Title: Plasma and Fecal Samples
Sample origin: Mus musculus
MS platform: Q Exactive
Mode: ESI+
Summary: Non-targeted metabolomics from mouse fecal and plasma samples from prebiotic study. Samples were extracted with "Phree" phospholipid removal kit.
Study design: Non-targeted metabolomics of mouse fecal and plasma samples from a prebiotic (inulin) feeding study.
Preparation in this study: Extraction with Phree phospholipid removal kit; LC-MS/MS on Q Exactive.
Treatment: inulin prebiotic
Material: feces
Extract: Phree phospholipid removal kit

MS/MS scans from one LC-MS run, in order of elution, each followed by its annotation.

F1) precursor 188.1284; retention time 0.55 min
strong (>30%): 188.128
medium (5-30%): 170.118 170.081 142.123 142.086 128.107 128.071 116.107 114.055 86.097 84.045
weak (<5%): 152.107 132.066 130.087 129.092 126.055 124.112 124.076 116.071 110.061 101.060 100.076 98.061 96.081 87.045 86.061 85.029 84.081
Composition C9H18NO3+; not identified further. Class: Carboxylic acids and derivatives. (p = 1.00).
Peaks: 84.045: C4H6NO+ | 84.081: C5H10N+ | 85.029: C4H5O2+ | 86.061: C4H8NO+ | 86.097: C5H12N+ | 87.045: C4H7O2+ | 96.081: C6H10N+ (C3H8O3 lost) | 98.061: C5H8NO+ (C4H10O2 lost) | 100.076: C5H10NO+ (C4H8O2 lost) | 101.060: C5H9O2+ (C4H9NO lost) | 110.061: C6H8NO+ (C3H10O2 lost) | 114.055: C5H8NO2+ (C4H10O lost) | 116.071: C5H10NO2+ (C4H8O lost) | 116.107: C6H14NO+ (C3H4O2 lost) | 124.076: C7H10NO+ (C2H8O2 lost) | 124.112: C8H14N+ (CH2O2 + H2O lost) | 126.055: C6H8NO2+ (C3H10O lost) | 128.071: C6H10NO2+ (C3H8O lost) | 128.107: C7H14NO+ (C2H4O2 lost) | 129.092: C7H13O2+ (C2H5NO lost) | 130.087: C6H12NO2+ (C3H6O lost) | 132.066: C5H10NO3+ (C4H8 lost) | 142.086: C7H12NO2+ (C2H6O lost) | 142.123: C8H16NO+ (CH2O2 lost) | 152.107: C9H14NO+ (2 H2O lost) | 170.118: C9H16NO2+ (H2O lost) | 188.128: C9H18NO3+ precursor

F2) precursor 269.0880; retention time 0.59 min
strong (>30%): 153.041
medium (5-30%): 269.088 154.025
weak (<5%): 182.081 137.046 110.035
C10H13N4O5+; most likely C10H12N4O5 as [M+H]+. No structure assigned. Class: Purine nucleosides. (p = 0.94).
Possible structures for C10H12N4O5 [M+H]+ (probability): O=c1[nH]c(=O)c2ncn(C3CC(O)C(CO)O3)c2[nH]1 (0.06) | xanthosine, O=c1nc(O)c2c(ncn2C2CC(O)C(CO)O2)[nH]1 (0.04) | something else (0.90)
Peaks: 137.046: C5H5N4O+ | 153.041: C5H5N4O2+ | 154.025: C5H4N3O3+ | 182.081: C9H12NO3+ (CHN3O2 lost) | 269.088: C10H13N4O5+ precursor

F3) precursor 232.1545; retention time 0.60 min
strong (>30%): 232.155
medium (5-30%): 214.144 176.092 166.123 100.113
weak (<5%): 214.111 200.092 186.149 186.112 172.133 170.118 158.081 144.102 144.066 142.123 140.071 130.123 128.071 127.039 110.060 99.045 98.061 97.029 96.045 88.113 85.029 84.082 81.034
Composition C11H22NO4+; not identified further. (p = 0.99).
Peaks: 81.034: C5H5O+ | 85.029: C4H5O2+ | 88.113: C5H14N+ | 96.045: C5H6NO+ | 97.029: C5H5O2+ | 98.061: C5H8NO+ | 99.045: C5H7O2+ | 100.113: C6H14N+ | 127.039: C6H7O3+ | 128.071: C6H10NO2+ | 130.123: C7H16NO+ | 142.123: C8H16NO+ (C3H6O3 lost) | 144.066: C6H10NO3+ (C5H12O lost) | 158.081: C7H12NO3+ (C4H10O lost) | 166.123: C10H16NO+ (CH6O3 lost) | 170.118: C9H16NO2+ (C2H6O2 lost) | 172.133: C9H18NO2+ (C2H4O2 lost) | 176.092: C7H14NO4+ (C4H8 lost) | 186.112: C9H16NO3+ (C2H6O lost) | 186.149: C10H20NO2+ (CH2O2 lost) | 214.144: C11H20NO3+ (H2O lost) | 232.155: C11H22NO4+ precursor

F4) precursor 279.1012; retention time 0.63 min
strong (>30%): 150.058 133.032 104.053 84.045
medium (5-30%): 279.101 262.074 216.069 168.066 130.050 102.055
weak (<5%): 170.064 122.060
C10H18N2O5S, seen as [M+H]+. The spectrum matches gamma-Glutamylmethionine, CSCCC(NC(=O)CCC(N)C(=O)O)C(=O)O (MSI level 2). (Carboxylic acids and derivatives).
Peaks: 84.045: C4H6NO+ | 102.055: C4H8NO2+ | 104.053: C4H10NS+ | 122.060: C7H8NO+ | 130.050: C5H8NO3+ | 133.032: C5H9O2S+ | 150.058: C5H12NO2S+ | 168.066: C8H10NO3+ | 170.064: C8H12NOS+ | 216.069: C9H14NO3S+ (CH5NO2 lost) | 262.074: C10H16NO5S+ (NH3 lost) | 279.101: C10H19N2O5S+ precursor

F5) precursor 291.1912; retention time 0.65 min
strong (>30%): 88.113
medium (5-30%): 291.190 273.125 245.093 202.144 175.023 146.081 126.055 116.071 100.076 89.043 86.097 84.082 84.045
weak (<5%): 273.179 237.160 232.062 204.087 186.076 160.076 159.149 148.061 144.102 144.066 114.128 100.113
Composition C13H27N2O5+; not identified further. This ion alone may not settle the call. (p = 0.91).
Peaks: 84.045: C4H6NO+ | 84.082: C5H10N+ | 86.097: C5H12N+ | 88.113: C5H14N+ | 100.076: C5H10NO+ | 116.071: C5H10NO2+ | 126.055: C6H8NO2+ | 146.081: C6H12NO3+ | 159.149: C8H19N2O+ | 202.144: C10H20NO3+ (C3H7NO2 lost) | 291.190: C13H27N2O5+ precursor

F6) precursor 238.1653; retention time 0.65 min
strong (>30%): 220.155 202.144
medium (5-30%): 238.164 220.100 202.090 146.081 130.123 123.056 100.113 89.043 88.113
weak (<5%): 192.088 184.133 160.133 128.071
Composition C10H24NO5+; not identified further. This ion alone may not settle the call. (p = 0.96).
Peaks: 88.113: C5H14N+ | 100.113: C6H14N+ | 130.123: C7H16NO+ | 160.133: C8H18NO2+ (C2H6O3 lost) | 202.144: C10H20NO3+ (2 H2O lost) | 220.155: C10H22NO4+ (H2O lost) | 238.164: C10H24NO5+ precursor

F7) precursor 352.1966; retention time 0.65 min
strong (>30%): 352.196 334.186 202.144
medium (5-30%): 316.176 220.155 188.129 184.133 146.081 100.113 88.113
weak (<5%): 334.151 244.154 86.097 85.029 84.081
C15H30NO8+; most likely C15H29NO8 as [M+H]+. No structure assigned. (p = 0.95).
Peaks: 88.113: C5H14N+ | 100.113: C6H14N+ | 146.081: C6H12NO3+ | 184.133: C10H18NO2+ | 188.129: C9H18NO3+ | 202.144: C10H20NO3+ | 220.155: C10H22NO4+ | 244.154: C12H22NO4+ | 316.176: C15H26NO6+ (2 H2O lost) | 334.186: C15H28NO7+ (H2O lost) | 352.196: C15H30NO8+ precursor

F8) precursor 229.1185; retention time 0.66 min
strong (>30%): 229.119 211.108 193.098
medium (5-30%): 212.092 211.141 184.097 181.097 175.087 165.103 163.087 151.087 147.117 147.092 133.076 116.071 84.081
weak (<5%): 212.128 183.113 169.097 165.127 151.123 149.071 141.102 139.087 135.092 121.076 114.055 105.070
C10H17N2O4+; most likely C10H16N2O4 as [M+H]+. No structure assigned. Class: Diazines. (p = 0.98).
Peaks: 84.081: C5H10N+ | 105.070: C8H9+ | 114.055: C5H8NO2+ | 116.071: C5H10NO2+ | 121.076: C7H9N2+ | 133.076: C8H9N2+ (C2H8O4 lost) | 135.092: C8H11N2+ (C2H6O4 lost) | 139.087: C7H11N2O+ (C3H6O3 lost) | 141.102: C7H13N2O+ (C3H4O3 lost) | 147.092: C9H11N2+ (CH6O4 lost) | 149.071: C8H9N2O+ (C2H8O3 lost) | 151.087: C8H11N2O+ (C2H6O3 lost) | 151.123: C9H15N2+ (CH2O4 lost) | 163.087: C9H11N2O+ (CH6O3 lost) | 165.103: C9H13N2O+ (CH2O2 + H2O lost) | 169.097: C8H13N2O2+ (C2H4O2 lost) | 175.087: C10H11N2O+ (3 H2O lost) | 181.097: C9H13N2O2+ (CH4O2 lost) | 183.113: C9H15N2O2+ (CH2O2 lost) | 184.097: C9H14NO3+ (CH3NO lost) | 193.098: C10H13N2O2+ (2 H2O lost) | 211.108: C10H15N2O3+ (H2O lost) | 212.092: C10H14NO4+ (NH3 lost) | 229.119: C10H17N2O4+ precursor

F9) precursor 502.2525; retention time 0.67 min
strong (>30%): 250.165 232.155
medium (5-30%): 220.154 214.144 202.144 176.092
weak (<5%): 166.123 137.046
Unassigned.

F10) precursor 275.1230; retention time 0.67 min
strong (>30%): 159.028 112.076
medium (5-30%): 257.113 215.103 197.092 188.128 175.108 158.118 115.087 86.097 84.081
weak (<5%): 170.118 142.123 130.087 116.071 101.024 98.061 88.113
C11H19N2O6+; most likely C11H18N2O6 as [M+H]+. No structure assigned. Class: Carboxylic acids and derivatives. (p = 0.94).
Possible structures for C11H18N2O6 [M+H]+ (probability): CC(=O)NCCCC(NC(=O)CCC(=O)O)C(=O)O (in silico) (0.16) | CC(=O)NC(CCCNC(=O)CCC(=O)O)C(=O)O (in silico) (0.05) | something else (0.79)
Peaks: 84.081: C5H10N+ | 86.097: C5H12N+ | 112.076: C6H10NO+ | 115.087: C5H11N2O+ | 130.087: C6H12NO2+ | 158.118: C8H16NO2+ | 175.108: C7H15N2O3+ | 188.128: C9H18NO3+ (C2HNO3 lost) | 197.092: C9H13N2O3+ (C2H6O3 lost) | 215.103: C9H15N2O4+ (C2H4O2 lost) | 257.113: C11H17N2O5+ (H2O lost)

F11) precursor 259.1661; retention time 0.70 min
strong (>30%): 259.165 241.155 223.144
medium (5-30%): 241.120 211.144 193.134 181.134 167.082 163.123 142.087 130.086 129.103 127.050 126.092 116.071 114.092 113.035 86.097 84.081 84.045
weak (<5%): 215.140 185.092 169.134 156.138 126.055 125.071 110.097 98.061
Tentative composition C12H23N2O4+. (p = 0.77).
Peaks: 84.045: C4H6NO+ | 84.081: C5H10N+ | 86.097: C5H12N+ | 98.061: C5H8NO+ | 110.097: C7H12N+ | 113.035: C4H5N2O2+ | 114.092: C6H12NO+ | 116.071: C5H10NO2+ | 125.071: C6H9N2O+ | 126.055: C6H8NO2+ | 126.092: C7H12NO+ | 127.050: C5H7N2O2+ | 129.103: C6H13N2O+ | 130.086: C6H12NO2+ | 142.087: C7H12NO2+ | 156.138: C9H18NO+ | 163.123: C10H15N2+ (C2H8O4 lost) | 169.134: C9H17N2O+ (C3H6O3 lost) | 181.134: C10H17N2O+ (C2H6O3 lost) | 185.092: C8H13N2O3+ (C4H10O lost) | 193.134: C11H17N2O+ (CH6O3 lost) | 211.144: C11H19N2O2+ (CH4O2 lost) | 215.140: C10H19N2O3+ (C2H4O lost) | 223.144: C12H19N2O2+ (2 H2O lost) | 241.155: C12H21N2O3+ (H2O lost) | 259.165: C12H23N2O4+ precursor

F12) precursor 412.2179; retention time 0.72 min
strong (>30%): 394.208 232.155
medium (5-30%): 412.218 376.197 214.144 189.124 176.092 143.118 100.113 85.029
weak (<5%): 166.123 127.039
Tentative composition C17H34NO10+. (p = 0.56).
Peaks: 85.029: C4H5O2+ | 100.113: C6H14N+ | 127.039: C6H7O3+ | 176.092: C7H14NO4+ | 214.144: C11H20NO3+ | 232.155: C11H22NO4+ | 376.197: C17H30NO8+ (2 H2O lost) | 394.208: C17H32NO9+ (H2O lost) | 412.218: C17H34NO10+ precursor

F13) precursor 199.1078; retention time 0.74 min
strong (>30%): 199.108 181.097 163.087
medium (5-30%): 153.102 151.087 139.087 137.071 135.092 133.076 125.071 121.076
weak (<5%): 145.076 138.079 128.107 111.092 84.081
Composition C9H15N2O3+; not identified further. (p = 1.00).
Peaks: 111.092: C6H11N2+ (C3H4O3 lost) | 121.076: C7H9N2+ (C2H6O3 lost) | 125.071: C6H9N2O+ (C3H6O2 lost) | 128.107: C7H14NO+ (C2HNO2 lost) | 133.076: C8H9N2+ (CH6O3 lost) | 135.092: C8H11N2+ (CH2O2 + H2O lost) | 137.071: C7H9N2O+ (C2H6O2 lost) | 139.087: C7H11N2O+ (C2H4O2 lost) | 145.076: C9H9N2+ (3 H2O lost) | 151.087: C8H11N2O+ (CH4O2 lost) | 153.102: C8H13N2O+ (CH2O2 lost) | 163.087: C9H11N2O+ (2 H2O lost) | 181.097: C9H13N2O2+ (H2O lost) | 199.108: C9H15N2O3+ precursor

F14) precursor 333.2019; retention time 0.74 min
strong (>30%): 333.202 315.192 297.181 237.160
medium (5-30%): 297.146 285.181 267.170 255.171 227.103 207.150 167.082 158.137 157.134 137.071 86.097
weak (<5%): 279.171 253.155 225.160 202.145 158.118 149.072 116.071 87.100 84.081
C15H29N2O6+; most likely C15H28N2O6 as [M+H]+. No structure assigned. (p = 0.71).
Peaks: 84.081: C5H10N+ | 86.097: C5H12N+ | 116.071: C5H10NO2+ | 137.071: C7H9N2O+ | 157.134: C8H17N2O+ | 158.118: C8H16NO2+ | 167.082: C8H11N2O2+ | 207.150: C12H19N2O+ | 237.160: C13H21N2O2+ (C2H8O4 lost) | 255.171: C13H23N2O3+ (C2H6O3 lost) | 267.170: C14H23N2O3+ (CH6O3 lost) | 279.171: C15H23N2O3+ (3 H2O lost) | 285.181: C14H25N2O4+ (CH4O2 lost) | 297.181: C15H25N2O4+ (2 H2O lost) | 315.192: C15H27N2O5+ (H2O lost) | 333.202: C15H29N2O6+ precursor

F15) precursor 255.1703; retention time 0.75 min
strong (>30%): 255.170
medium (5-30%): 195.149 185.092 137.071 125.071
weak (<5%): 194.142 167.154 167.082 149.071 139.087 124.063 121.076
Composition C13H23N2O3+; not identified further. (p = 0.94).
Peaks: 121.076: C7H9N2+ | 125.071: C6H9N2O+ | 137.071: C7H9N2O+ | 139.087: C7H11N2O+ | 167.082: C8H11N2O2+ (C5H12O lost) | 185.092: C8H13N2O3+ (C5H10 lost) | 195.149: C11H19N2O+ (C2H4O2 lost) | 255.170: C13H23N2O3+ precursor

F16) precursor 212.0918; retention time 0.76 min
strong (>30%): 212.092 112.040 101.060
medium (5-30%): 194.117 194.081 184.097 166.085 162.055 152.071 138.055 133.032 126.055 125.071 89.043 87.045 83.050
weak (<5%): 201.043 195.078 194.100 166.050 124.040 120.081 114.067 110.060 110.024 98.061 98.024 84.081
Composition C10H14NO4+; not identified further. (p = 0.99).
Peaks: 83.050: C5H7O+ | 84.081: C5H10N+ | 87.045: C4H7O2+ | 98.024: C4H4NO2+ | 101.060: C5H9O2+ | 110.024: C5H4NO2+ | 112.040: C5H6NO2+ | 126.055: C6H8NO2+ (C4H6O2 lost) | 138.055: C7H8NO2+ (C3H6O2 lost) | 152.071: C8H10NO2+ (C2H4O2 lost) | 162.055: C9H8NO2+ (CH6O2 lost) | 184.097: C9H14NO3+ (CO lost) | 194.081: C10H12NO3+ (H2O lost) | 212.092: C10H14NO4+ precursor

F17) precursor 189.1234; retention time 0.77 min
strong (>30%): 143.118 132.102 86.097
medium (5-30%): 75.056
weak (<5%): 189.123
Composition C8H17N2O3+; not identified further. Class: Carboxylic acids and derivatives. (p = 1.00).
Peaks: 75.056: C2H7N2O+ | 86.097: C5H12N+ | 132.102: C6H14NO2+ (C2H3NO lost) | 143.118: C7H15N2O+ (CH2O2 lost) | 189.123: C8H17N2O3+ precursor

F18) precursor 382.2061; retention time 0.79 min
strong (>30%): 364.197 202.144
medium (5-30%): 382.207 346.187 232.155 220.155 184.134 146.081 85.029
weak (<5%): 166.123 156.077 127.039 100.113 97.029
C16H32NO9+; most likely C16H31NO9 as [M+H]+. No structure assigned. Class: Organooxygen compounds. (p = 0.94).
Peaks: 85.029: C4H5O2+ | 97.029: C5H5O2+ | 127.039: C6H7O3+ | 146.081: C6H12NO3+ | 184.134: C10H18NO2+ | 202.144: C10H20NO3+ | 220.155: C10H22NO4+ | 232.155: C11H22NO4+ | 346.187: C16H28NO7+ (2 H2O lost) | 364.197: C16H30NO8+ (H2O lost) | 382.207: C16H32NO9+ precursor

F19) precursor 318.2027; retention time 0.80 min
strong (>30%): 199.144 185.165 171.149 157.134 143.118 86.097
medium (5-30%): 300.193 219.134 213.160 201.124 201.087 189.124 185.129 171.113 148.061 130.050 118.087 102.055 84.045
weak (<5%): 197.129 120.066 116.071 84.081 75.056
C14H28N3O5+; most likely C14H27N3O5 as [M+H]+. No structure assigned. (p = 0.98).
Peaks: 84.045: C4H6NO+ | 86.097: C5H12N+ | 102.055: C4H8NO2+ | 118.087: C5H12NO2+ | 120.066: C4H10NO3+ | 130.050: C5H8NO3+ | 143.118: C7H15N2O+ | 148.061: C5H10NO4+ | 157.134: C8H17N2O+ | 171.113: C8H15N2O2+ | 171.149: C9H19N2O+ | 185.129: C9H17N2O2+ | 185.165: C10H21N2O+ | 189.124: C8H17N2O3+ | 199.144: C10H19N2O2+ | 201.087: C8H13N2O4+ | 201.124: C9H17N2O3+ | 213.160: C11H21N2O2+ | 219.134: C9H19N2O4+ (C5H9NO lost) | 300.193: C14H26N3O4+ (H2O lost)

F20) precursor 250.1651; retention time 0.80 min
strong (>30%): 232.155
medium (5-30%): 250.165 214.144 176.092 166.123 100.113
C11H24NO5+; most likely C11H23NO5 as [M+H]+. No structure assigned. Class: Organooxygen compounds. (p = 0.99).
Possible structures for C11H23NO5 [M+H]+ (probability): 3,4,5,6-tetrahydroxy-2-(pentylamino)hexanal, CCCCCNC(C=O)C(O)C(O)C(O)CO (0.09) | CC(C)CCNCC1OC(O)(CO)C(O)C1O (0.04) | CC(C)CCNC(C=O)C(O)C(O)C(O)CO (in silico) (0.03) | something else (0.84)
Peaks: 100.113: C6H14N+ | 166.123: C10H16NO+ (CH8O4 lost) | 176.092: C7H14NO4+ (C4H10O lost) | 214.144: C11H20NO3+ (2 H2O lost) | 232.155: C11H22NO4+ (H2O lost) | 250.165: C11H24NO5+ precursor

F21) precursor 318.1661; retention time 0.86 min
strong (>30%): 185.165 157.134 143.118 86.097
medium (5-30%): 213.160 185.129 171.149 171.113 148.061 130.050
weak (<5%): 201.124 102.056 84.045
C13H24N3O6+; most likely C13H23N3O6 as [M+H]+. No structure assigned. Class: Polypeptides. (p = 0.99).
Peaks: 86.097: C5H12N+ | 102.056: C4H8NO2+ | 130.050: C5H8NO3+ | 143.118: C7H15N2O+ | 148.061: C5H10NO4+ | 157.134: C8H17N2O+ | 171.113: C8H15N2O2+ | 171.149: C9H19N2O+ | 185.129: C9H17N2O2+ | 185.165: C10H21N2O+ | 213.160: C11H21N2O2+

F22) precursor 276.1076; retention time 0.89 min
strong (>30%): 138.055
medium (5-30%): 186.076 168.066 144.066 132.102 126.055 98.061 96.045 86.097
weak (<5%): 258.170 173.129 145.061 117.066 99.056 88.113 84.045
Composition C11H18NO7+; not identified further. Class: Organooxygen compounds. (p = 1.00).
Peaks: 86.097: C5H12N+ | 88.113: C5H14N+ | 96.045: C5H6NO+ | 98.061: C5H8NO+ | 126.055: C6H8NO2+ | 132.102: C6H14NO2+ | 138.055: C7H8NO2+ | 144.066: C6H10NO3+ | 168.066: C8H10NO3+ | 186.076: C8H12NO4+ (C3H6O3 lost)
